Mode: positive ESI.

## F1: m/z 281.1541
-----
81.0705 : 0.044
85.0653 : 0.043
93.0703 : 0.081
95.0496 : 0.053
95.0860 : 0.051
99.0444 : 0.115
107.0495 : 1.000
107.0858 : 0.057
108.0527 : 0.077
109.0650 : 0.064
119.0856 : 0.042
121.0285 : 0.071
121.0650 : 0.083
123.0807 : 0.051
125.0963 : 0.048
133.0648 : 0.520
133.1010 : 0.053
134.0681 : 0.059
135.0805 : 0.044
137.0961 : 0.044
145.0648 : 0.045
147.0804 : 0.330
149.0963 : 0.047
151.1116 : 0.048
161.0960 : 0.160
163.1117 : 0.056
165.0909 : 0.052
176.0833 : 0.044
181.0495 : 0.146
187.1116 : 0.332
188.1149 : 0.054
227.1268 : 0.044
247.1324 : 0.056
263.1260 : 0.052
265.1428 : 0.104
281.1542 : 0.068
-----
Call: The ion is C19H21O2+. (p = 0.98). It comes off at 192 s.
Peaks: 81.0705 C6H9+ | 85.0653 C5H9O+ | 93.0703 C7H9+ | 95.0496 C6H7O+ | 95.0860 C7H11+ | 99.0444 C5H7O2+ | 107.0495 C7H7O+ | 107.0858 C8H11+ | 109.0650 C7H9O+ | 119.0856 C9H11+ | 121.0285 C7H5O2+ | 121.0650 C8H9O+ | 133.0648 C9H9O+ | 133.1010 C10H13+ | 135.0805 C9H11O+ | 137.0961 C9H13O+ | 145.0648 C10H9O+ | 147.0804 C10H11O+ | 149.0963 C10H13O+ | 151.1116 C10H15O+ | 161.0960 C11H13O+ | 163.1117 C11H15O+ | 165.0909 C10H13O2+ | 187.1116 C13H15O+ (loss of C6H6O) | 281.1542 precursor

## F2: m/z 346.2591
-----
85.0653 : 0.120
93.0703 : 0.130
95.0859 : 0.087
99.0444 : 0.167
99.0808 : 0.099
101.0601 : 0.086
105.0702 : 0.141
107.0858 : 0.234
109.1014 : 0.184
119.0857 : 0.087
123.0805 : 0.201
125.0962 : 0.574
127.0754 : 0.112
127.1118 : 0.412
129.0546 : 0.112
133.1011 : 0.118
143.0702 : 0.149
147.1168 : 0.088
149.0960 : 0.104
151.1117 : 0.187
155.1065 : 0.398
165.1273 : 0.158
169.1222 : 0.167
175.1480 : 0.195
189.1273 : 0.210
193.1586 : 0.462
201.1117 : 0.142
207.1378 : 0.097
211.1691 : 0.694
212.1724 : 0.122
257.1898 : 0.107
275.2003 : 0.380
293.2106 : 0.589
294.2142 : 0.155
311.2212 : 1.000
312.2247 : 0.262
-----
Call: Ion C18H36NO5+, likely [M+NH4]+ of C18H32O5; structure open. (p = 0.94). It comes off at 206 s.
Peaks: 85.0653 C5H9O+ | 93.0703 C7H9+ | 95.0859 C7H11+ | 99.0444 C5H7O2+ | 99.0808 C6H11O+ | 101.0601 C5H9O2+ | 105.0702 C8H9+ | 107.0858 C8H11+ | 109.1014 C8H13+ | 119.0857 C9H11+ | 127.0754 C7H11O2+ | 127.1118 C8H15O+ | 129.0546 C6H9O3+ | 133.1011 C10H13+ | 143.0702 C7H11O3+ | 147.1168 C11H15+ | 149.0960 C10H13O+ | 151.1117 C10H15O+ | 155.1065 C9H15O2+ | 165.1273 C11H17O+ | 169.1222 C10H17O2+ | 175.1480 C13H19+ | 189.1273 C13H17O+ | 201.1117 C10H17O4+ | 211.1691 C13H23O2+ | 257.1898 C18H25O+ (loss of H11NO4) | 275.2003 C18H27O2+ (loss of H9NO3) | 293.2106 C18H29O3+ (loss of 2 H2O + NH3) | 311.2212 C18H31O4+ (loss of H2O + NH3)

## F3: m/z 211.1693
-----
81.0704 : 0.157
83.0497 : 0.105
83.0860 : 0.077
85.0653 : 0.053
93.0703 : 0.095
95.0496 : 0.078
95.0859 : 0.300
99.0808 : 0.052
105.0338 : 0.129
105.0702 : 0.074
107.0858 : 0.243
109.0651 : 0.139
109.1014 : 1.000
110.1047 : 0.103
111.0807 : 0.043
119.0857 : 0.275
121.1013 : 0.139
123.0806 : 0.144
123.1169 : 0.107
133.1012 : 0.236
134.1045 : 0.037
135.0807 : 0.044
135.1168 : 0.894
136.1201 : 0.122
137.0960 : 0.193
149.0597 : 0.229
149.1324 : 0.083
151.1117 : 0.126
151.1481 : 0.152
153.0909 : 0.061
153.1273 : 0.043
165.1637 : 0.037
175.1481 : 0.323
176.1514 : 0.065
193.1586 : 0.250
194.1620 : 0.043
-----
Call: The ion is C13H23O2+. (p = 1.00). It comes off at 194 s.
Peaks: 81.0704 C6H9+ | 83.0497 C5H7O+ | 83.0860 C6H11+ | 85.0653 C5H9O+ | 93.0703 C7H9+ | 95.0496 C6H7O+ | 95.0859 C7H11+ | 99.0808 C6H11O+ | 105.0702 C8H9+ | 107.0858 C8H11+ | 109.0651 C7H9O+ | 109.1014 C8H13+ | 111.0807 C7H11O+ | 121.1013 C9H13+ (loss of C4H10O2) | 123.1169 C9H15+ (loss of C4H8O2) | 133.1012 C10H13+ (loss of C3H10O2) | 135.1168 C10H15+ (loss of C3H8O2) | 137.0960 C9H13O+ (loss of C4H10O) | 149.1324 C11H17+ (loss of C2H6O2) | 151.1117 C10H15O+ (loss of C3H8O) | 151.1481 C11H19+ (loss of C2H4O2) | 153.0909 C9H13O2+ (loss of C4H10) | 153.1273 C10H17O+ (loss of C3H6O) | 175.1481 C13H19+ (loss of 2 H2O) | 193.1586 C13H21O+ (loss of H2O)

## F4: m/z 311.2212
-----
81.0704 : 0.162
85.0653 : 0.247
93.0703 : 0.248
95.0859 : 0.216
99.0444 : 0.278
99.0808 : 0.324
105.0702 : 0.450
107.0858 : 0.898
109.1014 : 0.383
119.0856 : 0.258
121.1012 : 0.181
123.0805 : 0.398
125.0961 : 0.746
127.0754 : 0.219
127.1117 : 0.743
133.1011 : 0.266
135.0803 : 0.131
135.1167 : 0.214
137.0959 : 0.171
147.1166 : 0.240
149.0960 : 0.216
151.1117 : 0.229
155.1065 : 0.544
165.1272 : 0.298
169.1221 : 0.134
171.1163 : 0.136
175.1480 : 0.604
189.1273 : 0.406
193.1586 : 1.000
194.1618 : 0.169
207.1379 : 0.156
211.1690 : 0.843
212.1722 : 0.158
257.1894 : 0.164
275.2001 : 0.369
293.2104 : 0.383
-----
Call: The ion is C18H31O4+. (p = 1.00). It comes off at 200 s.
Peaks: 81.0704 C6H9+ | 85.0653 C5H9O+ | 93.0703 C7H9+ | 95.0859 C7H11+ | 99.0444 C5H7O2+ | 99.0808 C6H11O+ | 105.0702 C8H9+ | 107.0858 C8H11+ | 109.1014 C8H13+ | 119.0856 C9H11+ | 121.1012 C9H13+ | 127.0754 C7H11O2+ | 127.1117 C8H15O+ | 133.1011 C10H13+ | 135.0803 C9H11O+ | 135.1167 C10H15+ | 137.0959 C9H13O+ | 147.1166 C11H15+ | 149.0960 C10H13O+ | 151.1117 C10H15O+ | 155.1065 C9H15O2+ | 165.1272 C11H17O+ | 169.1221 C10H17O2+ | 171.1163 C13H15+ | 175.1480 C13H19+ | 193.1586 C13H21O+ | 207.1379 C13H19O2+ | 211.1690 C13H23O2+ | 257.1894 C18H25O+ (loss of 3 H2O) | 275.2001 C18H27O2+ (loss of 2 H2O) | 293.2104 C18H29O3+ (loss of H2O)

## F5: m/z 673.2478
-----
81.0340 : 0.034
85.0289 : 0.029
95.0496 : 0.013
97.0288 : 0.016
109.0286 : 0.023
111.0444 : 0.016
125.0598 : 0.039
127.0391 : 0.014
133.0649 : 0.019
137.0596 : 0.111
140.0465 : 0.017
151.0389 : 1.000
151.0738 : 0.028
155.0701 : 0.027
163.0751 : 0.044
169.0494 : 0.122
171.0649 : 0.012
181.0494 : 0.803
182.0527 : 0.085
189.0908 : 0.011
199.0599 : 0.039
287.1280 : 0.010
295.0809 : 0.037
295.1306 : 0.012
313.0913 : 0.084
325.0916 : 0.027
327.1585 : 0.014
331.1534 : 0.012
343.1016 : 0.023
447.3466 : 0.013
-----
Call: The ion is C34H41O14+. (p = 0.97). It comes off at 189 s.
Peaks: 137.0596 C8H9O2+ | 151.0389 C8H7O3+ | 163.0751 C10H11O2+ | 169.0494 C8H9O4+ | 181.0494 C9H9O4+ | 313.0913 C14H17O8+

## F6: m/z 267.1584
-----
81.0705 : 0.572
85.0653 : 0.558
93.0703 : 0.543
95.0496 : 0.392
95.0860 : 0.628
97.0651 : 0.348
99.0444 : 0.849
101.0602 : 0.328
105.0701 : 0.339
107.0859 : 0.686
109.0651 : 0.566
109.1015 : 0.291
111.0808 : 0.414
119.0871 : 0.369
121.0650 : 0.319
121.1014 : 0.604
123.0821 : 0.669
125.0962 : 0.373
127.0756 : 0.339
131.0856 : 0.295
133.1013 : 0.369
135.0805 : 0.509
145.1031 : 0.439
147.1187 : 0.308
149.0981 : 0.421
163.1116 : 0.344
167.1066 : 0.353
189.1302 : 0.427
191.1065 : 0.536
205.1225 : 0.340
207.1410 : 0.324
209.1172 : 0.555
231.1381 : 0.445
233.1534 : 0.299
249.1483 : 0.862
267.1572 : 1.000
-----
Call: No confident match or formula. It comes off at 202 s.

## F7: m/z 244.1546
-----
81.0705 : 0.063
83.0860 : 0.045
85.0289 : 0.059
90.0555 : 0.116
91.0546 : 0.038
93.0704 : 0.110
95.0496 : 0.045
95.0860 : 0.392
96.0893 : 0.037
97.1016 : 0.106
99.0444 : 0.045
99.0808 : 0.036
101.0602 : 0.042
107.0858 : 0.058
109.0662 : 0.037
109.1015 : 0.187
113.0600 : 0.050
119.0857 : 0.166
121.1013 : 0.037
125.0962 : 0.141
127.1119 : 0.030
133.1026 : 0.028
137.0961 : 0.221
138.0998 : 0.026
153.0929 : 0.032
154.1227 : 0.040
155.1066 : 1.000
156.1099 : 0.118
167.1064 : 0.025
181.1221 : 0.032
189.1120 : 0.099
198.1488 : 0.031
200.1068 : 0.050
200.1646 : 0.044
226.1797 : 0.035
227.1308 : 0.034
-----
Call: The ion is C12H22NO4+. (p = 1.00). It comes off at 193 s.
Peaks: 81.0705 C6H9+ | 83.0860 C6H11+ | 85.0289 C4H5O2+ | 90.0555 C3H8NO2+ | 93.0704 C7H9+ | 95.0496 C6H7O+ | 95.0860 C7H11+ | 97.1016 C7H13+ | 99.0444 C5H7O2+ | 101.0602 C5H9O2+ | 107.0858 C8H11+ | 109.1015 C8H13+ | 113.0600 C6H9O2+ | 119.0857 C9H11+ | 137.0961 C9H13O+ | 154.1227 C9H16NO+ (loss of C3H6O3) | 155.1066 C9H15O2+ (loss of C3H7NO2) | 189.1120 C9H17O4+ (loss of C3H5N) | 200.1646 C11H22NO2+ (loss of CO2)

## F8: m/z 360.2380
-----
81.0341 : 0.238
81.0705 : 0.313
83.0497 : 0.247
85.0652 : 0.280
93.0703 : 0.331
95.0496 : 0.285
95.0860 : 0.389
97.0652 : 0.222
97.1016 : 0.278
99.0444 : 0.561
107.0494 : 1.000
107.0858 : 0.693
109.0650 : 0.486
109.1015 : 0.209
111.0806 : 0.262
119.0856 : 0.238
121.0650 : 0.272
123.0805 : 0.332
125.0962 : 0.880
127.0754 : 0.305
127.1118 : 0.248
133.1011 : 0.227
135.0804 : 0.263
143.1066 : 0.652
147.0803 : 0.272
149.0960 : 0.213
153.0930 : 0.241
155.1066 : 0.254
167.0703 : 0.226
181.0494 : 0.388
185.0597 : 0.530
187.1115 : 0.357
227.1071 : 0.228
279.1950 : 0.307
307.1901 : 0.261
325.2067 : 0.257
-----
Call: Ion C18H34NO6+, likely [M+NH4]+ of C18H30O6; structure open. (p = 0.93). It comes off at 196 s.
Peaks: 81.0341 C5H5O+ | 81.0705 C6H9+ | 83.0497 C5H7O+ | 85.0652 C5H9O+ | 93.0703 C7H9+ | 95.0496 C6H7O+ | 95.0860 C7H11+ | 97.0652 C6H9O+ | 97.1016 C7H13+ | 99.0444 C5H7O2+ | 107.0494 C7H7O+ | 107.0858 C8H11+ | 109.0650 C7H9O+ | 109.1015 C8H13+ | 111.0806 C7H11O+ | 119.0856 C9H11+ | 121.0650 C8H9O+ | 127.0754 C7H11O2+ | 127.1118 C8H15O+ | 133.1011 C10H13+ | 135.0804 C9H11O+ | 143.1066 C8H15O2+ | 147.0803 C10H11O+ | 149.0960 C10H13O+ | 155.1066 C9H15O2+ | 167.0703 C9H11O3+ | 181.0494 C9H9O4+ | 185.0597 C12H9O2+ | 187.1115 C13H15O+ | 279.1950 C17H27O3+ (loss of CH7NO3) | 307.1901 C18H27O4+ (loss of 2 H2O + NH3)

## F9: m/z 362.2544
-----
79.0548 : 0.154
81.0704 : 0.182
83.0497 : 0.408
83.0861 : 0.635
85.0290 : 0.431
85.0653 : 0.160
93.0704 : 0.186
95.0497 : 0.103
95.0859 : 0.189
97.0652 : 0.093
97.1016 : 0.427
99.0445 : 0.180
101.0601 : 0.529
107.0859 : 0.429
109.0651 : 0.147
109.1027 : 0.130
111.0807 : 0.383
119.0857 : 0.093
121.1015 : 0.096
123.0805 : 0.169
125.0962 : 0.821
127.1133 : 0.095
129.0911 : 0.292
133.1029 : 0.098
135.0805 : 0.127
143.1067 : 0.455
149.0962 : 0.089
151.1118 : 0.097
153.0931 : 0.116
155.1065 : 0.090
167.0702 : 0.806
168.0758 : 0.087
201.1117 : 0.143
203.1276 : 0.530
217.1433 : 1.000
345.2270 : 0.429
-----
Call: Ion C18H36NO6+, likely [M+NH4]+ of C18H32O6; structure open. (p = 0.93). It comes off at 202 s.
Peaks: 79.0548 C6H7+ | 81.0704 C6H9+ | 83.0497 C5H7O+ | 83.0861 C6H11+ | 85.0290 C4H5O2+ | 85.0653 C5H9O+ | 93.0704 C7H9+ | 95.0497 C6H7O+ | 95.0859 C7H11+ | 97.0652 C6H9O+ | 97.1016 C7H13+ | 99.0445 C5H7O2+ | 101.0601 C5H9O2+ | 107.0859 C8H11+ | 109.0651 C7H9O+ | 111.0807 C7H11O+ | 119.0857 C9H11+ | 121.1015 C9H13+ | 129.0911 C7H13O2+ | 135.0805 C9H11O+ | 143.1067 C8H15O2+ | 149.0962 C10H13O+ | 151.1118 C10H15O+ | 155.1065 C9H15O2+ | 167.0702 C9H11O3+ | 201.1117 C10H17O4+ | 203.1276 C10H19O4+ | 217.1433 C11H21O4+ | 345.2270 C18H33O6+ (loss of NH3)

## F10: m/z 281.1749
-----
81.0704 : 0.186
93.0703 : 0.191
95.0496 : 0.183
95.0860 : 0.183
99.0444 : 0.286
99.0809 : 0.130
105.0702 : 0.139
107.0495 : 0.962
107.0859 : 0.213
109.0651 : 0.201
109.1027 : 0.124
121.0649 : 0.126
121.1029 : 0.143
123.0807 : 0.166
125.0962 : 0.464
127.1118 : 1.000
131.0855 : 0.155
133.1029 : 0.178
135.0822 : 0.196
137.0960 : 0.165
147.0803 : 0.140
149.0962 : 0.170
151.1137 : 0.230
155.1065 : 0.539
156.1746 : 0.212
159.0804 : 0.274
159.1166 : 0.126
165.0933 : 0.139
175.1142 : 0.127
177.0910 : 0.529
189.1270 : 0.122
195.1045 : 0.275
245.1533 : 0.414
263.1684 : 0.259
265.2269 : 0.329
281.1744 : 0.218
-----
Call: Ion C16H25O4+, likely [M+H]+ of C16H24O4; structure open. (p = 0.94). It comes off at 205 s.
Peaks: 81.0704 C6H9+ | 93.0703 C7H9+ | 95.0496 C6H7O+ | 95.0860 C7H11+ | 99.0444 C5H7O2+ | 99.0809 C6H11O+ | 105.0702 C8H9+ | 107.0495 C7H7O+ | 107.0859 C8H11+ | 109.0651 C7H9O+ | 121.0649 C8H9O+ | 127.1118 C8H15O+ | 131.0855 C10H11+ | 137.0960 C9H13O+ | 147.0803 C10H11O+ | 149.0962 C10H13O+ | 155.1065 C9H15O2+ | 159.1166 C12H15+ | 177.0910 C11H13O2+ | 189.1270 C13H17O+ (loss of C3H8O3) | 245.1533 C16H21O2+ (loss of 2 H2O) | 281.1744 precursor

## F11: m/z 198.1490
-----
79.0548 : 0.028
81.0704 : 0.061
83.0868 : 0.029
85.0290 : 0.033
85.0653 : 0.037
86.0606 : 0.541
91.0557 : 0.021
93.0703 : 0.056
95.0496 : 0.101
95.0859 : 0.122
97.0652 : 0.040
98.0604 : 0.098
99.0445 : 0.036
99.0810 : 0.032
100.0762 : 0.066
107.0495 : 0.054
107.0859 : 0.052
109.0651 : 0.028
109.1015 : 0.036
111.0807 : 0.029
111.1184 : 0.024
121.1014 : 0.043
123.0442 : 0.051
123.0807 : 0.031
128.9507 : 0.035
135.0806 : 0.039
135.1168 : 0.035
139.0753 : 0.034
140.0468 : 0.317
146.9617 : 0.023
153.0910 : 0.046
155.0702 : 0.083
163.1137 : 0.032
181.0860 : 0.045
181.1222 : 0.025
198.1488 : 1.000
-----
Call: The ion is C11H20NO2+. (p = 0.99). It comes off at 203 s.
Peaks: 79.0548 C6H7+ | 81.0704 C6H9+ | 85.0290 C4H5O2+ | 85.0653 C5H9O+ | 86.0606 C4H8NO+ | 93.0703 C7H9+ | 95.0496 C6H7O+ | 95.0859 C7H11+ | 97.0652 C6H9O+ | 98.0604 C5H8NO+ | 99.0445 C5H7O2+ (loss of C6H13N) | 99.0810 C6H11O+ (loss of C5H9NO) | 100.0762 C5H10NO+ (loss of C6H10O) | 107.0495 C7H7O+ (loss of C4H13NO) | 107.0859 C8H11+ (loss of C3H9NO2) | 109.0651 C7H9O+ (loss of C4H11NO) | 109.1015 C8H13+ (loss of C3H7NO2) | 111.0807 C7H11O+ (loss of C4H9NO) | 121.1014 C9H13+ (loss of C2H7NO2) | 135.0806 C9H11O+ (loss of C2H9NO) | 135.1168 C10H15+ (loss of CH5NO2) | 139.0753 C8H11O2+ (loss of C3H9N) | 153.0910 C9H13O2+ (loss of C2H7N) | 181.1222 C11H17O2+ (loss of NH3) | 198.1488 precursor

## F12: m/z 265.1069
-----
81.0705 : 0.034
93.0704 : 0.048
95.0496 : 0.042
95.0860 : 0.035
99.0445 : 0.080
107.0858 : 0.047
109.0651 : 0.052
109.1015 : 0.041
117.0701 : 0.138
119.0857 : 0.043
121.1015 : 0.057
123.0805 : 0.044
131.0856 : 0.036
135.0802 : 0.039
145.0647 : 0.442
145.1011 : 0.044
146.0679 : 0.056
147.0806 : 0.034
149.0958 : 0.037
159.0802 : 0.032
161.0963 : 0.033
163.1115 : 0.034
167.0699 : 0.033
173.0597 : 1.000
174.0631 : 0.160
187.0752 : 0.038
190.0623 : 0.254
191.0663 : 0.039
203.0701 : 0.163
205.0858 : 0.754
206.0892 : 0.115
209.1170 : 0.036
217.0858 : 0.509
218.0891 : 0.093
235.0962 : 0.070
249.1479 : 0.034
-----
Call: The ion is C14H17O5+. (p = 1.00). It comes off at 199 s.
Peaks: 93.0704 C7H9+ | 95.0496 C6H7O+ | 99.0445 C5H7O2+ | 107.0858 C8H11+ | 109.0651 C7H9O+ | 109.1015 C8H13+ | 117.0701 C9H9+ | 119.0857 C9H11+ | 121.1015 C9H13+ | 145.0647 C10H9O+ | 145.1011 C11H13+ | 173.0597 C11H9O2+ (loss of C3H8O3) | 190.0623 C11H10O3+• | 203.0701 C12H11O3+ (loss of C2H6O2) | 205.0858 C12H13O3+ (loss of C2H4O2) | 217.0858 C13H13O3+ (loss of CH4O2) | 235.0962 C13H15O4+ (loss of CH2O)

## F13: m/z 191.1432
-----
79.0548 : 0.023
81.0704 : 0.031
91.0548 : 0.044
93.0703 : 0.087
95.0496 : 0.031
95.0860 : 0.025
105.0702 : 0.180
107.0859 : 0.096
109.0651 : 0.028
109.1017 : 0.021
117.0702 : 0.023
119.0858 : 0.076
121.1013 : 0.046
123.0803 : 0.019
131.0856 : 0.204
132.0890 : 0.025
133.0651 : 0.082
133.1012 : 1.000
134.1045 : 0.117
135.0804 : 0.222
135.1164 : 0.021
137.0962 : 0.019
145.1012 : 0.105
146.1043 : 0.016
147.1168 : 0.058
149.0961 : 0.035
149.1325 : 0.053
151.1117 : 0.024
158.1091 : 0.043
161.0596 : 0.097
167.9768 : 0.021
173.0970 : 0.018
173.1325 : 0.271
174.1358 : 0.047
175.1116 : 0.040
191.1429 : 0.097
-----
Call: The ion is C13H19O+. (p = 1.00). It comes off at 201 s.
Peaks: 91.0548 C7H7+ | 93.0703 C7H9+ (loss of C6H10O) | 105.0702 C8H9+ (loss of C5H10O) | 107.0859 C8H11+ (loss of C5H8O) | 119.0858 C9H11+ (loss of C4H8O) | 121.1013 C9H13+ (loss of C4H6O) | 131.0856 C10H11+ (loss of C3H8O) | 133.0651 C9H9O+ (loss of C4H10) | 133.1012 C10H13+ (loss of C3H6O) | 135.0804 C9H11O+ (loss of C4H8) | 145.1012 C11H13+ (loss of C2H6O) | 147.1168 C11H15+ (loss of C2H4O) | 149.1325 C11H17+ (loss of C2H2O) | 173.1325 C13H17+ (loss of H2O) | 175.1116 C12H15O+ (loss of CH4) | 191.1429 precursor

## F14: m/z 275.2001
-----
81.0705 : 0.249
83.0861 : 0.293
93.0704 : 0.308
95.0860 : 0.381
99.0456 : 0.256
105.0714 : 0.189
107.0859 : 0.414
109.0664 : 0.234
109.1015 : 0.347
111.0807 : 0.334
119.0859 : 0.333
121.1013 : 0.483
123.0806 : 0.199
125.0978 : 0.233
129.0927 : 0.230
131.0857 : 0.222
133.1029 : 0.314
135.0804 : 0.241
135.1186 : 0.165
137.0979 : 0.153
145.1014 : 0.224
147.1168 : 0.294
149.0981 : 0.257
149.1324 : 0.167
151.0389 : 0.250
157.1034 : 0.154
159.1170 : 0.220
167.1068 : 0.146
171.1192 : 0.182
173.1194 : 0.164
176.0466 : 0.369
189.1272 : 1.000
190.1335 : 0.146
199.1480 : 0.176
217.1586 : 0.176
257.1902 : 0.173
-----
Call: The ion is C18H27O2+. (p = 1.00). It comes off at 201 s.
Peaks: 81.0705 C6H9+ | 83.0861 C6H11+ | 93.0704 C7H9+ | 95.0860 C7H11+ | 107.0859 C8H11+ | 109.1015 C8H13+ | 111.0807 C7H11O+ | 119.0859 C9H11+ | 121.1013 C9H13+ | 131.0857 C10H11+ | 135.0804 C9H11O+ | 145.1014 C11H13+ | 147.1168 C11H15+ | 149.1324 C11H17+ | 159.1170 C12H15+ | 167.1068 C10H15O2+ | 189.1272 C13H17O+ (loss of C5H10O) | 199.1480 C15H19+ (loss of C3H8O2) | 217.1586 C15H21O+ (loss of C3H6O) | 257.1902 C18H25O+ (loss of H2O)

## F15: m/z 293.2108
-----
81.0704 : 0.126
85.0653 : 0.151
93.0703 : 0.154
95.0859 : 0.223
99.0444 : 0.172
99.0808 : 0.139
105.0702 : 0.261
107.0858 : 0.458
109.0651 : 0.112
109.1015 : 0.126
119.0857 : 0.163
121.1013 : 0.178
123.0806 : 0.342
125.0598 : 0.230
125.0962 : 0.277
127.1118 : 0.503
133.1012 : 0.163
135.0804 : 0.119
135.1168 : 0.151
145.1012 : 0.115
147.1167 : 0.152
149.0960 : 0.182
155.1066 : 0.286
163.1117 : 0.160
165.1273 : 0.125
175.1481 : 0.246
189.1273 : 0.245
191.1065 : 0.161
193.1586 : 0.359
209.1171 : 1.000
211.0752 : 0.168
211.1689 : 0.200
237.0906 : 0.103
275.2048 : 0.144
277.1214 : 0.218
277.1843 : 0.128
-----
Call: The ion is C18H29O3+. (p = 0.99). It comes off at 204 s.
Peaks: 81.0704 C6H9+ | 85.0653 C5H9O+ | 93.0703 C7H9+ | 95.0859 C7H11+ | 99.0444 C5H7O2+ | 99.0808 C6H11O+ | 105.0702 C8H9+ | 107.0858 C8H11+ | 109.0651 C7H9O+ | 109.1015 C8H13+ | 119.0857 C9H11+ | 121.1013 C9H13+ | 125.0598 C7H9O2+ | 127.1118 C8H15O+ | 133.1012 C10H13+ | 135.0804 C9H11O+ | 135.1168 C10H15+ | 145.1012 C11H13+ | 147.1167 C11H15+ | 149.0960 C10H13O+ | 155.1066 C9H15O2+ | 163.1117 C11H15O+ | 165.1273 C11H17O+ | 175.1481 C13H19+ | 189.1273 C13H17O+ | 191.1065 C12H15O2+ | 193.1586 C13H21O+ | 209.1171 C12H17O3+ (loss of C6H12) | 211.1689 C13H23O2+ (loss of C5H6O)

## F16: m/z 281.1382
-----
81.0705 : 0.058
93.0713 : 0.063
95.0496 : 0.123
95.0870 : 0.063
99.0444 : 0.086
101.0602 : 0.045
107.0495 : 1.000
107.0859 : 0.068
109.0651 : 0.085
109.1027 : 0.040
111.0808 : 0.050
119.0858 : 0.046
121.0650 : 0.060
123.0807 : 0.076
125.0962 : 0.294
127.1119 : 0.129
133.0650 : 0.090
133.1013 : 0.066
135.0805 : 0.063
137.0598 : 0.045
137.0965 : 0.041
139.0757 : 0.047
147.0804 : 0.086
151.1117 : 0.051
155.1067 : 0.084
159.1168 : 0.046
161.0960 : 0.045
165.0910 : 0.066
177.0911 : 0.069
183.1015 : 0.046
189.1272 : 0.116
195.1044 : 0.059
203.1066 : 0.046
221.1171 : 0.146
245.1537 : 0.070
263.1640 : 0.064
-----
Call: Ion C15H21O5+, likely [M+H]+ of C15H20O5; structure open. (p = 0.85). It comes off at 203 s.
Peaks: 81.0705 C6H9+ | 95.0496 C6H7O+ | 99.0444 C5H7O2+ | 101.0602 C5H9O2+ | 107.0495 C7H7O+ | 107.0859 C8H11+ | 109.0651 C7H9O+ | 111.0808 C7H11O+ | 119.0858 C9H11+ | 121.0650 C8H9O+ | 127.1119 C8H15O+ | 133.0650 C9H9O+ | 133.1013 C10H13+ | 135.0805 C9H11O+ | 137.0598 C8H9O2+ | 137.0965 C9H13O+ | 139.0757 C8H11O2+ | 147.0804 C10H11O+ | 151.1117 C10H15O+ | 155.1067 C9H15O2+ | 159.1168 C12H15+ | 161.0960 C11H13O+ | 165.0910 C10H13O2+ | 177.0911 C11H13O2+ | 183.1015 C10H15O3+ (loss of C5H6O2) | 189.1272 C13H17O+ (loss of C2H4O4) | 203.1066 C13H15O2+ (loss of C2H6O3) | 221.1171 C13H17O3+ (loss of C2H4O2)

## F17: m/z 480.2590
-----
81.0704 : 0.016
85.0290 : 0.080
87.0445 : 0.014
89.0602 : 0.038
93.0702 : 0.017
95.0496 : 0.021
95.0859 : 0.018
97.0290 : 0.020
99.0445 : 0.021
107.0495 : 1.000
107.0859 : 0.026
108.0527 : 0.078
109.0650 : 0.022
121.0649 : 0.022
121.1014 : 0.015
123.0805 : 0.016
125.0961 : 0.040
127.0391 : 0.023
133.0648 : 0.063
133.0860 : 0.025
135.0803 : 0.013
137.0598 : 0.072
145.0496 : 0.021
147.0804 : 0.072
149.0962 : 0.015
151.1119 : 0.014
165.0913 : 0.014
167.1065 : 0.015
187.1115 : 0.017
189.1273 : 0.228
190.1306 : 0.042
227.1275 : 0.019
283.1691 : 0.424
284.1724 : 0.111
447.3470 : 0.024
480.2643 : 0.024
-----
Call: Tentative: 2-[1,7-bis(4-hydroxyphenyl)heptan-3-yloxy]-6-(hydroxymethyl)oxane-3,4,5-triol (C25H34O8, [M+NH4]+), OCC1OC(OC(CCCCc2ccc(O)cc2)CCc2ccc(O)cc2)C(O)C(O)C1O, or a close isomer. (Phenylpropanoids and polyketides > Diarylheptanoids). It comes off at 204 s.
Peaks: 85.0290 C4H5O2+ | 97.0290 C5H5O2+ | 107.0495 C7H7O+ | 121.0649 C8H9O+ | 127.0391 C6H7O3+ | 133.0648 C9H9O+ | 145.0496 C6H9O4+ | 147.0804 C10H11O+ | 187.1115 C13H15O+ | 189.1273 C13H17O+ | 283.1691 C19H23O2+ | 480.2643 precursor

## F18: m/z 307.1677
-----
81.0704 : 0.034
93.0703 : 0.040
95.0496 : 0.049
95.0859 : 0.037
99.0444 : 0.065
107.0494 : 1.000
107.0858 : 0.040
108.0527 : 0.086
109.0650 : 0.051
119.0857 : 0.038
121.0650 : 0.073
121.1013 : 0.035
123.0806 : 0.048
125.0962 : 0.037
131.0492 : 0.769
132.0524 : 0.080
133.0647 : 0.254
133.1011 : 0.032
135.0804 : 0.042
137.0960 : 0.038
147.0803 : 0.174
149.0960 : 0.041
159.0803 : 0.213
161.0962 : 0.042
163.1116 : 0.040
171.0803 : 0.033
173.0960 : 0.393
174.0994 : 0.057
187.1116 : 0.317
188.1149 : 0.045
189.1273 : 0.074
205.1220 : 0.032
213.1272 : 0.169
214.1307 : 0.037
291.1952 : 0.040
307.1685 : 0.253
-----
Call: The ion is C21H23O2+. (p = 0.98). It comes off at 197 s.
Peaks: 93.0703 C7H9+ | 95.0496 C6H7O+ | 99.0444 C5H7O2+ | 107.0494 C7H7O+ | 109.0650 C7H9O+ | 121.0650 C8H9O+ | 131.0492 C9H7O+ | 133.0647 C9H9O+ | 135.0804 C9H11O+ | 147.0803 C10H11O+ | 149.0960 C10H13O+ | 159.0803 C11H11O+ | 161.0962 C11H13O+ | 163.1116 C11H15O+ | 173.0960 C12H13O+ | 187.1116 C13H15O+ | 189.1273 C13H17O+ | 213.1272 C15H17O+ (loss of C6H6O) | 307.1685 precursor

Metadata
Organism: Homo sapiens
Mass spectrometer: Q Exactive
Preparation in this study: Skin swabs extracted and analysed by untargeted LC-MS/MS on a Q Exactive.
Material: skin swab
Dataset: MS Person Group 2
